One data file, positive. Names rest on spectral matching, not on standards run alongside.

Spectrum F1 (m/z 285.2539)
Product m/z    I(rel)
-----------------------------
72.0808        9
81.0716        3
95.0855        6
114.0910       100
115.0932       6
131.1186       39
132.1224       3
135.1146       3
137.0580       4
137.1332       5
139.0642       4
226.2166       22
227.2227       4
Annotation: Fragment formulas: 226.2166 C14H28NO+, 137.1332 C10H17+, 131.1186 C6H15N2O+, 114.0910 C6H12NO+, 95.0855 C7H11+, 72.0808 C4H10N+. Ion C16H33N2O2+, likely [M+H]+ of C16H32N2O2; structure open. RT 5.7 min.
Structure candidates for C16H32N2O2 [M+H]+, most likely first: CCCCCCCCCC(=O)NCCCCNC(C)=O (in silico), p=0.21 | none of these, p=0.79

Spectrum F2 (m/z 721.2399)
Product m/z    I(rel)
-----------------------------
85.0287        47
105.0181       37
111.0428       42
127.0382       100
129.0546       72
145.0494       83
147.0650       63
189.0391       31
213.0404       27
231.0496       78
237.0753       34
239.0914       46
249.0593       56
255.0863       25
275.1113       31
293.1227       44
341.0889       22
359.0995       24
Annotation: Peaks explained: 231.0496 C9H11O7+, 147.0650 C6H11O4+, 145.0494 C6H9O4+, 129.0546 C6H9O3+, 127.0382 C6H7O3+, 85.0287 C4H5O2+. Ion C27H45O22+, likely [M+H]+ of C27H44O22; structure open. Likely class: Organooxygen compounds. RT 5.0 min.

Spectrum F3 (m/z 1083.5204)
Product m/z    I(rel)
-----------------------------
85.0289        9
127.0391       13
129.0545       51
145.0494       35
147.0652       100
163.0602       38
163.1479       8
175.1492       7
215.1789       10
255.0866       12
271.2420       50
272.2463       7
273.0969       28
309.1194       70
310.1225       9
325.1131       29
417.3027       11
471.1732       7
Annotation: Fragment formulas: 309.1194 C12H21O9+, 147.0652 C6H11O4+, 129.0545 C6H9O3+. The ion is C50H83O25+. RT 4.8 min.

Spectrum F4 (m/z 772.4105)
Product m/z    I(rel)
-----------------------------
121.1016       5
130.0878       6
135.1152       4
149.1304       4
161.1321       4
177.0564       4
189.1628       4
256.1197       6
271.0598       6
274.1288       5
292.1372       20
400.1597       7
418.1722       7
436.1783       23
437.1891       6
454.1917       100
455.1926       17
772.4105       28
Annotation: Unknown. RT 4.7 min.

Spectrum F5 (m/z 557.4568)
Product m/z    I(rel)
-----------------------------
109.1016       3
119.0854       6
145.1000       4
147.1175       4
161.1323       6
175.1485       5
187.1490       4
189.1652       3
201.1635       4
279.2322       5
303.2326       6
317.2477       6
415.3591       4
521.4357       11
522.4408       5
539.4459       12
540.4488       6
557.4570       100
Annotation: Peaks explained: 539.4459 C36H59O3+, 521.4357 C36H57O2+, 303.2326 C20H31O2+, 119.0854 C9H11+. Tentative composition C36H61O4+. RT 7.1 min.

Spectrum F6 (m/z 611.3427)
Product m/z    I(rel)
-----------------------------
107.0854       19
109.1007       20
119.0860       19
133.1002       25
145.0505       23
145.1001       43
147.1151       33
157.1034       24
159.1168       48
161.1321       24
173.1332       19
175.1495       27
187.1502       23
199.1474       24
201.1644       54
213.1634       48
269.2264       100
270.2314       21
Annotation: Main product ions: 269.2264 C20H29+, 201.1644 C15H21+. The ion is C32H51O11+. Likely class: Prenol lipids. RT 4.5 min.

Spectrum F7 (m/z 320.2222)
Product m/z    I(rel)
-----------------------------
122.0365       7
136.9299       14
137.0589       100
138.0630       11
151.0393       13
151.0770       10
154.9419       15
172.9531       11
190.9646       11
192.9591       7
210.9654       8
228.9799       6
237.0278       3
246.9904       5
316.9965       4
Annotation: Fragments: 151.0393 C8H7O3+, 137.0589 C8H9O2+. The ion is C19H30NO3+. RT 6.6 min.

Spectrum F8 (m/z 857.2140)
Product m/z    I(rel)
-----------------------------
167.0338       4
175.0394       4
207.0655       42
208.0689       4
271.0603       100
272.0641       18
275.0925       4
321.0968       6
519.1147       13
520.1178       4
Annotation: Main product ions: 519.1147 C24H23O13+, 271.0603 C15H11O5+, 207.0655 C11H11O4+. The ion is C40H41O21+. RT 4.5 min.

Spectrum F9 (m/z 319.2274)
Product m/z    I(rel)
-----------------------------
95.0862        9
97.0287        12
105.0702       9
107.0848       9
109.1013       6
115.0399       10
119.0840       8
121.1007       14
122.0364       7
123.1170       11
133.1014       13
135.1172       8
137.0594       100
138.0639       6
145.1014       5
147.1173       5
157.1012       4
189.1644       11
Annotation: Fragments: 137.0594 C8H9O2+, 133.1014 C10H13+, 121.1007 C9H13+, 97.0287 C5H5O2+. The ion is C20H31O3+. RT 4.9 min.

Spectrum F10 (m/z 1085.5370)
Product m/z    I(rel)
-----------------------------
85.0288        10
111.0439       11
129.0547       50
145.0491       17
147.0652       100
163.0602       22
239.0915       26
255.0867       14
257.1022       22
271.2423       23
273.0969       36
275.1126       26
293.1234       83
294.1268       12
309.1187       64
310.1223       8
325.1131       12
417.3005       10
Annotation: Peaks explained: 309.1187 C12H21O9+, 293.1234 C12H21O8+, 147.0652 C6H11O4+. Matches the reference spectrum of Capsianoside ii. Formula C50H84O25, ion [M+H]+, structure C=CC(C)(CCC=C(C)CCC=C(C)CCC=C(C)COC1OC(C)C(O)C(OC2OC(COC3OC(C)C(O)C(O)C3O)C(O)C(O)C2O)C1O)OC1OC(CO)C(O)C(O)C1OC1OC(CO)C(O)C(O)C1O. No standard was run, so an isomer is possible. RT 5.0 min.

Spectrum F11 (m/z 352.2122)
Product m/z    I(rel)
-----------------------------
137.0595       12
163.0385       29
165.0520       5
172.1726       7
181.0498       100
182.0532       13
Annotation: Fragment formulas: 181.0498 C9H9O4+, 163.0385 C9H7O3+, 137.0595 C8H9O2+. The ion is C19H30NO5+. RT 6.3 min.

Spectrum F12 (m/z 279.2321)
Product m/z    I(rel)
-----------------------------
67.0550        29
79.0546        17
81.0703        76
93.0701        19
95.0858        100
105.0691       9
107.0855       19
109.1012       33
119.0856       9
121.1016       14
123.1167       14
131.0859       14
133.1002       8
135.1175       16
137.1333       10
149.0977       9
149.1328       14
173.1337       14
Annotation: Fragments: 109.1012 C8H13+, 95.0858 C7H11+, 81.0703 C6H9+. The ion is C18H31O2+. RT 7.1 min.

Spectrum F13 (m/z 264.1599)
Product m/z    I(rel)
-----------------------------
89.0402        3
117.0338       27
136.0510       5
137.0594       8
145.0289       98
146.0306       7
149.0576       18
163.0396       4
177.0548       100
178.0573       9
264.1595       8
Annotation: Assigned ions: 177.0548 C10H9O3+, 145.0289 C9H5O2+, 137.0594 C8H9O2+, 117.0338 C8H5O+. The ion is C15H22NO3+. Likely class: Cinnamic acids and derivatives. RT 5.2 min.

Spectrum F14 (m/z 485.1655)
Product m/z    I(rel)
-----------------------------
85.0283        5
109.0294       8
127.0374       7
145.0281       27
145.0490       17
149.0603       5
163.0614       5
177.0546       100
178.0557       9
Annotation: Peaks explained: 177.0546 C10H9O3+, 145.0281 C9H5O2+. The ion is C22H29O12+. RT 5.2 min.

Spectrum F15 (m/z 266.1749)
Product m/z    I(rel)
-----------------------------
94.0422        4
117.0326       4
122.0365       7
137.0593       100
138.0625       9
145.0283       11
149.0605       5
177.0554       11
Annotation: Peaks explained: 149.0605 C9H9O2+, 145.0283 C9H5O2+, 137.0593 C8H9O2+, 117.0326 C8H5O+. The ion is C15H24NO3+. RT 5.3 min.

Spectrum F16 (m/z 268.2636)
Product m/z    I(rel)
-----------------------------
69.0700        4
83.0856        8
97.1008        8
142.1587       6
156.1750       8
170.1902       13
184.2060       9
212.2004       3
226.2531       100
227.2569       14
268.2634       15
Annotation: Fragment formulas: 226.2531 C15H32N+, 184.2060 C12H26N+, 170.1902 C11H24N+. The ion is C17H34NO+. RT 8.1 min.
Structure candidates for C17H33NO [M+H]+, most likely first: CCCCC=CCCCCCCCCCNC(C)=O (in silico), p=0.10 | none of these, p=0.90

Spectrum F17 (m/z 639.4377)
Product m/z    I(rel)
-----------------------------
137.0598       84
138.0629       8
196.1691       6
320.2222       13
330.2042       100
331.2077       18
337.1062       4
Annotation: Fragment formulas: 320.2222 C19H30NO3+, 196.1691 C12H22NO+, 137.0598 C8H9O2+. The ion is C38H59N2O6+. RT 6.5 min.
Structure candidates for C19H29NO3 [2M+H]+, most likely first: N-[(4-hydroxy-3-methoxyphenyl)methyl]undec-10-enamide, C=CCCCCCCCCC(=O)NCc1ccc(O)c(OC)c1, p=0.28 | Homocapsaicin, COc1cc(CNC(=O)CCCCCC=CC(C)C)ccc1O, p=0.15 | N-[(4-hydroxy-3-methoxyphenyl)methyl]-8-methyldec-6-enamide, CCC(C)C=CCCCCC(=O)NCc1ccc(O)c(OC)c1, p=0.08 | none of these, p=0.49

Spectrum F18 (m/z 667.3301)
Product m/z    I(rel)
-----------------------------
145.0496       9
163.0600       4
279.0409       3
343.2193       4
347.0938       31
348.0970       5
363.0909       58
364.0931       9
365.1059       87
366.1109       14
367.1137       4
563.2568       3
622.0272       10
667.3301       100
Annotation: Fragments: 365.1059 C12H22NaO11+, 363.0909 C12H20NaO11+, 347.0938 C12H20NaO10+, 145.0496 C6H9O4+. Ion C32H52NaO13+, likely [M+Na]+ of C32H52O13; structure open. RT 5.5 min.

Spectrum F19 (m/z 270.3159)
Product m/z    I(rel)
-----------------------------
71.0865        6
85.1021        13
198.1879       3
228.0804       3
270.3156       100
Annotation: Main product ions: 85.1021 C6H13+, 71.0865 C5H11+. The ion is C18H40N+. RT 7.9 min.

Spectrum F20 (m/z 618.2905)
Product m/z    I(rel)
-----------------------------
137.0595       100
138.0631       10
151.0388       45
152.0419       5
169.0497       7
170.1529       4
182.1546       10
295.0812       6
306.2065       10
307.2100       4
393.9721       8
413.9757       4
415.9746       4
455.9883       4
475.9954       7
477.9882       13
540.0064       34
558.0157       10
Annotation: Fragment formulas: 306.2065 C18H28NO3+, 295.0812 C14H15O7+, 182.1546 C11H20NO+, 169.0497 C8H9O4+, 151.0388 C8H7O3+, 137.0595 C8H9O2+. Ion C32H44NO11+, likely [M+H]+ of C32H43NO11; structure open. Likely class: Tannins. RT 5.8 min.
Structure candidates for C32H43NO11 [M+H]+, most likely first: COc1cc(C(=O)OCC2OC(Oc3ccc(CNC(=O)CCCCC=CC(C)C)cc3OC)C(O)C(O)C2O)ccc1O (in silico), p=0.21 | none of these, p=0.79

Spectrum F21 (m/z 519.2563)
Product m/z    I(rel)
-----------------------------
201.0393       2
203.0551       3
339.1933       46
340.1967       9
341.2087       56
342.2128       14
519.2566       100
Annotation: Ion C26H40NaO9+, likely [M+Na]+ of C26H40O9; structure open. RT 4.9 min.

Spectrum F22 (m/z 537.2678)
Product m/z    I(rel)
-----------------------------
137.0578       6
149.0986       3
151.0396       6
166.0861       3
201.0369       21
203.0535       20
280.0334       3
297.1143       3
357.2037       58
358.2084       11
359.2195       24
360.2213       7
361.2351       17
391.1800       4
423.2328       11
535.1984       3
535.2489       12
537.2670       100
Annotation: Fragment formulas: 359.2195 C20H32NaO4+, 357.2037 C20H30NaO4+, 203.0535 C6H12NaO6+, 201.0369 C6H10NaO6+. Ion C26H42NaO10+, likely [M+Na]+ of C26H42O10; structure open. RT 4.5 min.

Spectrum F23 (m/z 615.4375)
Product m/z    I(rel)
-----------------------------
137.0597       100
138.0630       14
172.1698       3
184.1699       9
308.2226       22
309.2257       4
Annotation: Fragments: 308.2226 C18H30NO3+, 184.1699 C11H22NO+, 137.0597 C8H9O2+. The ion is C36H59N2O6+. RT 6.5 min.
Structure candidates for C18H29NO3 [2M+H]+, most likely first: Dihydrocapsaicin, COc1cc(CNC(=O)CCCCCCC(C)C)ccc1O, p=0.30 | n-vanillyldecanamide, CCCCCCCCCC(=O)NCc1ccc(O)c(OC)c1, p=0.21 | N-[(4-hydroxy-3-methoxyphenyl)methyl]-7-methylnonanamide, CCC(C)CCCCCC(=O)NCc1ccc(O)c(OC)c1, p=0.06 | none of these, p=0.43

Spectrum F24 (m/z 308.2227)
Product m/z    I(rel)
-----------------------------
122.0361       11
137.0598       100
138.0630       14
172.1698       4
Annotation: Peaks explained: 172.1698 C10H22NO+, 137.0598 C8H9O2+. Level 2: Dihydrocapsaicin | C18H29NO3 | [M+H]+ | COc1cc(CNC(=O)CCCCCCC(C)C)ccc1O. RT 6.4 min.

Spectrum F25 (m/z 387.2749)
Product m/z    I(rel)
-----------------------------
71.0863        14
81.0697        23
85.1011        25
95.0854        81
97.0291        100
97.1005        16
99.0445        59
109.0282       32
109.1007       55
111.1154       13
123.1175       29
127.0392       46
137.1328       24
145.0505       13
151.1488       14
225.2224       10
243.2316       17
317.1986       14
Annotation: Fragment formulas: 97.0291 C5H5O2+, 95.0854 C7H11+. The ion is C21H39O6+. RT 7.8 min.

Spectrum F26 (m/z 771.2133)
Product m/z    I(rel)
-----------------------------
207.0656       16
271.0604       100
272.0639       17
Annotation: Fragments: 271.0604 C15H11O5+, 207.0656 C11H11O4+. The ion is C37H39O18+. RT 4.3 min.

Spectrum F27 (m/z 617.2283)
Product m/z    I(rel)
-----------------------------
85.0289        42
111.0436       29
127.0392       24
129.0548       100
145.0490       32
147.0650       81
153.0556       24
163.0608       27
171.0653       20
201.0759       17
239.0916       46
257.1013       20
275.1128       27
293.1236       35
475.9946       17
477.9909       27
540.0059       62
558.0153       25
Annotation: Fragment formulas: 293.1236 C12H21O8+, 239.0916 C12H15O5+, 147.0650 C6H11O4+, 145.0490 C6H9O4+, 129.0548 C6H9O3+, 85.0289 C4H5O2+. The ion is C24H41O18+. RT 5.0 min.

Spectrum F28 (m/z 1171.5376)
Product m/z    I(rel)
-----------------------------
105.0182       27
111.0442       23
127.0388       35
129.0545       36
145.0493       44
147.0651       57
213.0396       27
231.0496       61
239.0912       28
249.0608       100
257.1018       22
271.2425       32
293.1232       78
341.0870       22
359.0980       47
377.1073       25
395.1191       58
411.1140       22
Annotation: Peaks explained: 293.1232 C12H21O8+, 249.0608 C9H13O8+, 231.0496 C9H11O7+. The ion is C53H87O28+. RT 5.0 min.

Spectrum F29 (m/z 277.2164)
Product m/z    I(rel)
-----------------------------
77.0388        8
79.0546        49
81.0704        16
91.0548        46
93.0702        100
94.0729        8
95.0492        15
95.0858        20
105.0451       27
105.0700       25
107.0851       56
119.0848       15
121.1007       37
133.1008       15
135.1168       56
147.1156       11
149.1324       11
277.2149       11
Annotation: Fragments: 135.1168 C10H15+, 93.0702 C7H9+. The ion is C18H29O2+. Possibly formed in the source. RT 6.7 min.

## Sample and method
Source given for the study: food metagenome
MS platform: maXis
Method: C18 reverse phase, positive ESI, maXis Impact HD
Extract: ethanol-water
Material: food
Data set: GFOP - Food - Plate1-26;28
